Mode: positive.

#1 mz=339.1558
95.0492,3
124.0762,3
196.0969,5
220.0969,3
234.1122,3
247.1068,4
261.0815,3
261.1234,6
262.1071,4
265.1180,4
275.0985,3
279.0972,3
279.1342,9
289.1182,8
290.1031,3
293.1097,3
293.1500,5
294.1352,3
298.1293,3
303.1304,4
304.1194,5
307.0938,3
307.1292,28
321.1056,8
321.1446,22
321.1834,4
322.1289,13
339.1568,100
Ion formula C16H23N2O6+; adduct and structure open. (p = 0.98). Elutes at 3.1 min.

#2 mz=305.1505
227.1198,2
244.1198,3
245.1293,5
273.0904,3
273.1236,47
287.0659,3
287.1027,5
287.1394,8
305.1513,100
Ion formula C16H21N2O4+; adduct and structure open. (p = 0.99). Elutes at 3.0 min.

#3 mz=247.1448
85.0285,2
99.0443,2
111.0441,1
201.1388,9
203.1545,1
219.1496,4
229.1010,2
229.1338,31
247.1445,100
Ion formula C14H19N2O2+; adduct and structure open. (p = 0.99). Elutes at 2.9 min.

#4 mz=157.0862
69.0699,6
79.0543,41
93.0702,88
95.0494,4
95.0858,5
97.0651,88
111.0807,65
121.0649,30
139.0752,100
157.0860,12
Ion formula C8H13O3+; adduct and structure open. (p = 1.00). Elutes at 2.7 min.

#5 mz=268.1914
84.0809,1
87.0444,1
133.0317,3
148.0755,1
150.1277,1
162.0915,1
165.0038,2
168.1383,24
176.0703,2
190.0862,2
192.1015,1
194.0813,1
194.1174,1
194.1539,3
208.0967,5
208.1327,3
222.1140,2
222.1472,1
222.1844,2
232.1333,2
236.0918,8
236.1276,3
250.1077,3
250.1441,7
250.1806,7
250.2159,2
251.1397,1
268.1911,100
Ion formula C15H26NO3+; adduct and structure open. (p = 0.96). Elutes at 3.0 min.

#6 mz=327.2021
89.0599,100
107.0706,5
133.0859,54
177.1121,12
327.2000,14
[M+H]+ of C14H30O8: heptaethylene glycol, OCCOCCOCCOCCOCCOCCOCCO. (p = 0.98). Elutes at 3.0 min.
Candidates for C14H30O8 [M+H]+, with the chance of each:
- heptaethylene glycol, OCCOCCOCCOCCOCCOCCOCCO: 0.98
- none of these: 0.02

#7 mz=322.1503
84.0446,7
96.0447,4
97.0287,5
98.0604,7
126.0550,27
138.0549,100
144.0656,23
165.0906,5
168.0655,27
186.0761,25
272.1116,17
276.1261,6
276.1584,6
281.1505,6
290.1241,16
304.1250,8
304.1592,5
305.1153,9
Ion C13H24NO8+, likely [M+H]+ of C13H23NO8; structure open. (p = 0.95). Elutes at 2.9 min.
Candidates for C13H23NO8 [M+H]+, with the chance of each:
- COC(=O)C(C)OC1C(O)C(CO)OC(OC)C1NC(C)=O: 0.30
- CC(=O)NC1C(OCCCCC(=O)O)OC(CO)C(O)C1O: 0.03
- none of these: 0.67

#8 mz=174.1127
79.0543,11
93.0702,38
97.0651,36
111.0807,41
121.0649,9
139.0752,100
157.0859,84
Ion C8H16NO3+, likely [M+NH4]+ of C8H12O3; structure open. (p = 0.93). Elutes at 2.7 min.

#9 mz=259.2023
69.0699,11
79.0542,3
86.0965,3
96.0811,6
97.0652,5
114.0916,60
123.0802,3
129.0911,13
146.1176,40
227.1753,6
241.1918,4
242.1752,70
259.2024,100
Ion C13H27N2O3+, likely [M+H]+ of C13H26N2O3; structure open. Class: Fatty Acyls. (p = 0.97). Elutes at 3.0 min.
Candidates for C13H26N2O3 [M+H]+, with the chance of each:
- methyl 6-(6-aminohexanoylamino)hexanoate, COC(=O)CCCCCNC(=O)CCCCCN (in silico): 0.14
- none of these: 0.86

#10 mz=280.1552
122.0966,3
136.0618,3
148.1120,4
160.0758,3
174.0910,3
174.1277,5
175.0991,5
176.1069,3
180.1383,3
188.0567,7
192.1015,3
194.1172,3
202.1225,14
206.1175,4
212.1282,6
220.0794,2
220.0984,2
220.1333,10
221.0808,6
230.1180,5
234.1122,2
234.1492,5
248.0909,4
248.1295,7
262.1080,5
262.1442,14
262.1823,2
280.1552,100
Ion formula C15H22NO4+; adduct and structure open. (p = 1.00). Elutes at 3.0 min.

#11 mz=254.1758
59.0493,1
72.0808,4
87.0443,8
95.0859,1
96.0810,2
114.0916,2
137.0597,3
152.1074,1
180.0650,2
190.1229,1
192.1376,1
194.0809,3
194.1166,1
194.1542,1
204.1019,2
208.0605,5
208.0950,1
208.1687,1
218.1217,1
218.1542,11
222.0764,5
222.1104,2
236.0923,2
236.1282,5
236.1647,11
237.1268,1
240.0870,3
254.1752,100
Ion formula C14H24NO3+; adduct and structure open. (p = 0.99). Elutes at 3.1 min.

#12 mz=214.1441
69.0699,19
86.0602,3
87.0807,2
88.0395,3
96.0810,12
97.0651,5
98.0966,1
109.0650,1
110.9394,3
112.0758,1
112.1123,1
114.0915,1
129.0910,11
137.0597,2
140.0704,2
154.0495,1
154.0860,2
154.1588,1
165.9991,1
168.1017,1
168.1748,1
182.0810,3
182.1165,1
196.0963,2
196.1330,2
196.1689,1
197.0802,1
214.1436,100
Ion formula C11H20NO3+; adduct and structure open. (p = 0.99). Elutes at 2.9 min.

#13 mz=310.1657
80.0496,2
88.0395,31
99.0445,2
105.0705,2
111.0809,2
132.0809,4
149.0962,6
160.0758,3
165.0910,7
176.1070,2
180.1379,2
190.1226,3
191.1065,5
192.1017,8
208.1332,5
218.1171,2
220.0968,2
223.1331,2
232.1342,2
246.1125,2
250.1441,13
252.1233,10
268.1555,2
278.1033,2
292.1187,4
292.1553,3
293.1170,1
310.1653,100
Ion formula C16H24NO5+; adduct and structure open. (p = 1.00). Elutes at 2.9 min.

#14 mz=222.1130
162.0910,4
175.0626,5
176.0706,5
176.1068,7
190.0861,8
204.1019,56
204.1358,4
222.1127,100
Ion C12H16NO3+, likely [M+H]+ of C12H15NO3; structure open. (p = 0.92). Elutes at 2.9 min.

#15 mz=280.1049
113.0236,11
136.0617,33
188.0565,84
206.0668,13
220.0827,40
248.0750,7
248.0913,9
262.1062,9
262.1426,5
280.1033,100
Ion C11H14N5O4+, likely [M+H]+ of C11H13N5O4; structure open. (p = 0.96). Elutes at 3.0 min.
Candidates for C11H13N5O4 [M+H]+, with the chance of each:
- COC(=O)CC(Nc1ncnc2nc[nH]c12)C(=O)OC (in silico): 0.17
- none of these: 0.83

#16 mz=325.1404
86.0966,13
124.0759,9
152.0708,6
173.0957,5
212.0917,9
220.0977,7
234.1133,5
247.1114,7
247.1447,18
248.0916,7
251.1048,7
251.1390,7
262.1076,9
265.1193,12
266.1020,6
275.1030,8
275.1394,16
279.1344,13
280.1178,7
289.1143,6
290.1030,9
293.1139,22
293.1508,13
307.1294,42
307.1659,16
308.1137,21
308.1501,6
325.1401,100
Ion formula C15H21N2O6+; adduct and structure open. (p = 0.99). Elutes at 3.0 min.

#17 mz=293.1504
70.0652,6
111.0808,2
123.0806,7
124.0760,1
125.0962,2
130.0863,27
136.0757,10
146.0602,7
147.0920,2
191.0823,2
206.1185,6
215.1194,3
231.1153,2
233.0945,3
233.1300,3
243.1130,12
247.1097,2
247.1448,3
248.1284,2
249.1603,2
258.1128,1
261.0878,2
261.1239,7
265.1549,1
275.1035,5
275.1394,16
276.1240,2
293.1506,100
Ion formula C15H21N2O4+; adduct and structure open. (p = 0.99). Elutes at 2.8 min.

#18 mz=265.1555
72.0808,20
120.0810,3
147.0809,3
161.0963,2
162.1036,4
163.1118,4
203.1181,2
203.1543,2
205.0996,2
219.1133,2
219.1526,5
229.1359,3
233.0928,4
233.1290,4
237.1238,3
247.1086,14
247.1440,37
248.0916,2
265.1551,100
Ion formula C14H21N2O3+; adduct and structure open. (p = 1.00). Elutes at 2.7 min.
Candidates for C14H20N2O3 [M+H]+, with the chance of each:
- CC(C)C(NC(=O)CNCc1ccccc1)C(=O)O: 0.05
- Phenylalanylvaline, CC(C)C(NC(=O)C(N)Cc1ccccc1)C(=O)O: 0.04
- Valylphenylalanine, CC(C)C(N)C(=O)NC(Cc1ccccc1)C(=O)O: 0.04
- none of these: 0.87

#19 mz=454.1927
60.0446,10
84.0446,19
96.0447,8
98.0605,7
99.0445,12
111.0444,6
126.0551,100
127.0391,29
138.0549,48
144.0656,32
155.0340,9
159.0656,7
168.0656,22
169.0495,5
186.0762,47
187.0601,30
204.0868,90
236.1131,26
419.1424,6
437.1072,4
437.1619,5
Ion C18H32NO12+, likely [M+H]+ of C18H31NO12; structure open. (p = 0.99). Elutes at 2.7 min.

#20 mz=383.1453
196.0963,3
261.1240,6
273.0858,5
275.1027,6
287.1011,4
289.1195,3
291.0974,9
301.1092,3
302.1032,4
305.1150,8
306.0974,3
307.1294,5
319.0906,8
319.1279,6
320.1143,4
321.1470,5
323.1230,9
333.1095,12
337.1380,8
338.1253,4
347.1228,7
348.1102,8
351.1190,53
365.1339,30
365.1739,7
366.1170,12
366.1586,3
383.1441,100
Ion C17H23N2O8+, likely [M+H]+ of C17H22N2O8; structure open. (p = 0.91). Elutes at 2.8 min.

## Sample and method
Listed for the study as a whole: environmental samples, Synechococcus
MS platform: Q Exactive
Material: marine DOM extract only
Method: positive mode, Q Exactive, MS2 DDA
Title: DOM LCMS Interlab Ring Trial - Lab 2
